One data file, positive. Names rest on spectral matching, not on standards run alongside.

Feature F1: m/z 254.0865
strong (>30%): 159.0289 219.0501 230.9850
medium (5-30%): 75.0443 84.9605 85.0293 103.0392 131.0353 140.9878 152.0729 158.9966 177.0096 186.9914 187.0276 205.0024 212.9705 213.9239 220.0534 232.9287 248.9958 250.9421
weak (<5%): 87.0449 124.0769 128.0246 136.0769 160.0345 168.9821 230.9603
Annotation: C8H16NO8+; most likely C8H12O8 as [M+NH4]+. No structure assigned. Confidence 0.97. tR 37 s.
Fragment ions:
  75.0443 C3H7O2+
  85.0293 C4H5O2+
  87.0449 C4H7O2+
  103.0392 C4H7O3+
  159.0289 C6H7O5+ (C2H9NO3 lost)
  219.0501 C8H11O7+ (H2O + NH3 lost)

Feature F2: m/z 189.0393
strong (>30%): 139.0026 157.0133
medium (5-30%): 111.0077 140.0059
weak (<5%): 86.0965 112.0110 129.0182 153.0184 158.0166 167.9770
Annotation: C7H9O6+; most likely C7H8O6 as [M+H]+. No structure assigned. Confidence 0.98. tR 38 s.
Fragment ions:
  111.0077 C5H3O3+ (C2H6O3 lost)
  157.0133 C6H5O5+ (CH4O lost)
Structure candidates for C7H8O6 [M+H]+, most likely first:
  2-(methoxycarbonylmethyl)but-2-enedioic acid, COC(=O)CC(=CC(=O)O)C(=O)O, p=0.21
  3-(methoxycarbonyl)pent-2-enedioic acid, COC(=O)C(=CC(=O)O)CC(=O)O, p=0.10
  none of these, p=0.69

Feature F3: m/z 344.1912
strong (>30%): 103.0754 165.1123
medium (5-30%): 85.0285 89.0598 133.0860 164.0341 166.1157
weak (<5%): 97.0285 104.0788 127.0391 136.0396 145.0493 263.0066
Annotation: C13H30NO9+; most likely C13H26O9 as [M+NH4]+. No structure assigned. Confidence 1.00. tR 39 s.
Fragment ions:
  85.0285 C4H5O2+
  89.0598 C4H9O2+
  103.0754 C5H11O2+
  133.0860 C6H13O3+
  164.0341 C8H6NO3+
  165.1123 C7H17O4+
Structure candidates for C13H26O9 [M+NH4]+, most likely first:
  COCCOCCOCCOC1OC(CO)C(O)C(O)C1O (in silico), p=0.20
  none of these, p=0.80

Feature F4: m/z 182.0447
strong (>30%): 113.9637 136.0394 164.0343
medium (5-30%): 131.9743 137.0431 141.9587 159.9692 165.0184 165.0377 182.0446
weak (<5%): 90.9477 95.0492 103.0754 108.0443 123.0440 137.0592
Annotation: The ion is C8H8NO4+. Possibly formed in the source. Confidence 1.00. tR 42 s.
Fragment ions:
  123.0440 C7H7O2+ (CHNO2 lost)
  136.0394 C7H6NO2+ (CH2O2 lost)
  164.0343 C8H6NO3+ (H2O lost)
  165.0184 C8H5O4+ (NH3 lost)
  182.0446 C8H8NO4+ precursor

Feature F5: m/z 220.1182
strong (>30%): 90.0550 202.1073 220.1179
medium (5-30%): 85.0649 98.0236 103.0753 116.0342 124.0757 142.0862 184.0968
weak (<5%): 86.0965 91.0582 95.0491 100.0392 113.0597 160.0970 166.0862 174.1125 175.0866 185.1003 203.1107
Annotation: Level 2: pantothenic acid | C9H17NO5 | [M+H]+ | CC(C)(CO)C(O)C(=O)NCCC(=O)O. tR 34 s.
Fragment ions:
  85.0649 C5H9O+
  86.0965 C5H12N+
  90.0550 C3H8NO2+
  95.0491 C6H7O+
  98.0236 C4H4NO2+
  100.0392 C4H6NO2+
  103.0753 C5H11O2+ (*C(O)C(C)(C)CO)
  113.0597 C6H9O2+
  116.0342 C4H6NO3+ (*C(=O)NCCC(=O)O)
  124.0757 C7H10NO+ (C2H8O4 lost)
  142.0862 C7H12NO2+ (C2H6O3 lost)
  160.0970 C7H14NO3+ (*CNC(=O)C(O)C(C)(C)CO)
  166.0862 C9H12NO2+ (3 H2O lost)
  174.1125 C8H16NO3+ (CH2O2 lost)
  184.0968 C9H14NO3+ (2 H2O lost)
  202.1073 C9H16NO4+ (H2O lost)
  220.1179 C9H18NO5+ precursor

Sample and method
Organism: Zea mays with Bacillus subtilis
Acquired on: Q-Exactive
Preparation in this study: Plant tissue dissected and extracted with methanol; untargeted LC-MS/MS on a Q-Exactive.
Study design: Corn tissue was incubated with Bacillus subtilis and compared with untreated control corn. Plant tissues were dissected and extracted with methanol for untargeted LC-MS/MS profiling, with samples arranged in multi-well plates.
Extract: methanol
Material: corn plant tissue
Treatment: Bacillus subtilis inoculation
Dataset: Corn-Bacillus Interaction V
Keywords: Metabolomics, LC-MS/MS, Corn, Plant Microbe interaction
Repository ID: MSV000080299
